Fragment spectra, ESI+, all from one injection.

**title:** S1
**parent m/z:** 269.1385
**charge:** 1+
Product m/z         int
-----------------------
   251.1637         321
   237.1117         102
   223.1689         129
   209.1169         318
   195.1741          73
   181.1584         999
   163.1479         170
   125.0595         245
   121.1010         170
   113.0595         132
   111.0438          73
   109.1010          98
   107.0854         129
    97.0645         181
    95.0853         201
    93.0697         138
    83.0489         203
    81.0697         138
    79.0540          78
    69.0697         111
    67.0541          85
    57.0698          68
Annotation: Composition C14H21O5+; not identified further. Estimated probability 0.93. RT 9.8 min.
Fragment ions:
  237.1117 = C13H17O4+ (CH4O lost)
  209.1169 = C12H17O3+ (C2H4O2 lost)
  181.1584 = C12H21O+ (C2O4 lost)
  163.1479 = C12H19+
  125.0595 = C7H9O2+
  121.1010 = C9H13+
  113.0595 = C6H9O2+
  111.0438 = C6H7O2+
  109.1010 = C8H13+
  107.0854 = C8H11+
  97.0645 = C6H9O+
  95.0853 = C7H11+
  93.0697 = C7H9+
  83.0489 = C5H7O+
  81.0697 = C6H9+
  79.0540 = C6H7+
  69.0697 = C5H9+
  67.0541 = C5H7+
  57.0698 = C4H9+

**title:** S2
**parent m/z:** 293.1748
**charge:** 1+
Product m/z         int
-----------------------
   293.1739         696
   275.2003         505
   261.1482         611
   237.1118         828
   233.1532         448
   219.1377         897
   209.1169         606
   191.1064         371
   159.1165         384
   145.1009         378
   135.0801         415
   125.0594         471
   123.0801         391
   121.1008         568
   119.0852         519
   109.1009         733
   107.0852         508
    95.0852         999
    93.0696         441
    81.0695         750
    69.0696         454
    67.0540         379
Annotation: Composition C17H25O4+; not identified further. Estimated probability 0.99. RT 9.8 min.
Fragment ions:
  293.1739 = C17H25O4+ (precursor)
  261.1482 = C16H21O3+ (CH4O lost)
  237.1118 = C13H17O4+ (C4H8 lost)
  233.1532 = C15H21O2+ (C2H4O2 lost)
  219.1377 = C14H19O2+ (C3H6O2 lost)
  209.1169 = C12H17O3+ (C5H8O lost)
  191.1064 = C12H15O2+
  159.1165 = C12H15+
  145.1009 = C11H13+
  135.0801 = C9H11O+
  125.0594 = C7H9O2+
  123.0801 = C8H11O+
  121.1008 = C9H13+
  119.0852 = C9H11+
  109.1009 = C8H13+
  107.0852 = C8H11+
  95.0852 = C7H11+
  93.0696 = C7H9+
  81.0695 = C6H9+
  69.0696 = C5H9+
  67.0540 = C5H7+

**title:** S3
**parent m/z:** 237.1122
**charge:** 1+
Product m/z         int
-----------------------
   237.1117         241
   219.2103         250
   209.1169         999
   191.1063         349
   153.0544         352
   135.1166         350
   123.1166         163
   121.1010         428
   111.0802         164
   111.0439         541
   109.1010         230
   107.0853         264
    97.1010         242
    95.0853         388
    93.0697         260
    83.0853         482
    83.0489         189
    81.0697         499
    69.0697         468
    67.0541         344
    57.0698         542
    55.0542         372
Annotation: Composition C13H17O4+; not identified further. Estimated probability 0.97. RT 9.8 min.
Fragment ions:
  237.1117 = C13H17O4+ (precursor)
  209.1169 = C12H17O3+ (CO lost)
  191.1063 = C12H15O2+ (CH2O2 lost)
  153.0544 = C8H9O3+ (C5H8O lost)
  135.1166 = C10H15+
  123.1166 = C9H15+
  121.1010 = C9H13+
  111.0802 = C7H11O+
  111.0439 = C6H7O2+
  109.1010 = C8H13+
  107.0853 = C8H11+
  97.1010 = C7H13+
  95.0853 = C7H11+
  93.0697 = C7H9+
  83.0853 = C6H11+
  83.0489 = C5H7O+
  81.0697 = C6H9+
  69.0697 = C5H9+
  67.0541 = C5H7+
  57.0698 = C4H9+
  55.0542 = C4H7+

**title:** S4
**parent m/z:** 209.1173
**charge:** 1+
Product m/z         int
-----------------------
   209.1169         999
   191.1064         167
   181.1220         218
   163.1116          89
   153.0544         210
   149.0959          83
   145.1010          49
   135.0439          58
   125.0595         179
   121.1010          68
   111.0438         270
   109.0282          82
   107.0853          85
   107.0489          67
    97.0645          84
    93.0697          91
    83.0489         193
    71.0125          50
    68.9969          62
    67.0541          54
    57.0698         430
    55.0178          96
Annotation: Composition C12H17O3+; not identified further. Estimated probability 1.00. RT 9.8 min.
Fragment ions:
  209.1169 = C12H17O3+ (precursor)
  191.1064 = C12H15O2+ (H2O lost)
  181.1220 = C11H17O2+ (CO lost)
  163.1116 = C11H15O+ (CH2O2 lost)
  153.0544 = C8H9O3+ (C4H8 lost)
  149.0959 = C10H13O+ (C2H4O2 lost)
  145.1010 = C11H13+ (CH2O2 + H2O lost)
  135.0439 = C8H7O2+ (C4H10O lost)
  125.0595 = C7H9O2+ (C5H8O lost)
  121.1010 = C9H13+ (C3H4O3 lost)
  111.0438 = C6H7O2+ (C6H10O lost)
  109.0282 = C6H5O2+
  107.0853 = C8H11+
  107.0489 = C7H7O+
  97.0645 = C6H9O+
  93.0697 = C7H9+
  83.0489 = C5H7O+
  71.0125 = C3H3O2+
  68.9969 = C3HO2+
  67.0541 = C5H7+
  57.0698 = C4H9+
  55.0178 = C3H3O+

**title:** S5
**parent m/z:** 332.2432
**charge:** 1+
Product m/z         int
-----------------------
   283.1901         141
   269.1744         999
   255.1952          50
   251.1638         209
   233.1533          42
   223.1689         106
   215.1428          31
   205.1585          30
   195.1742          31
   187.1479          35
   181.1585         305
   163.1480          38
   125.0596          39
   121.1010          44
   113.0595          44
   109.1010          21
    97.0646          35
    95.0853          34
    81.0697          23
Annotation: Composition C17H34NO5+; not identified further. Estimated probability 1.00. RT 9.8 min.
Fragment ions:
  283.1901 = C16H27O4+ (CH7NO lost)
  269.1744 = C15H25O4+ (C2H9NO lost)
  255.1952 = C15H27O3+ (C2H7NO2 lost)
  251.1638 = C15H23O3+ (C2H11NO2 lost)
  233.1533 = C15H21O2+ (C2H13NO3 lost)
  223.1689 = C14H23O2+
  181.1585 = C12H21O+
  121.1010 = C9H13+
  113.0595 = C6H9O2+

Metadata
MS platform: Orbitrap Fusion Lumos
Study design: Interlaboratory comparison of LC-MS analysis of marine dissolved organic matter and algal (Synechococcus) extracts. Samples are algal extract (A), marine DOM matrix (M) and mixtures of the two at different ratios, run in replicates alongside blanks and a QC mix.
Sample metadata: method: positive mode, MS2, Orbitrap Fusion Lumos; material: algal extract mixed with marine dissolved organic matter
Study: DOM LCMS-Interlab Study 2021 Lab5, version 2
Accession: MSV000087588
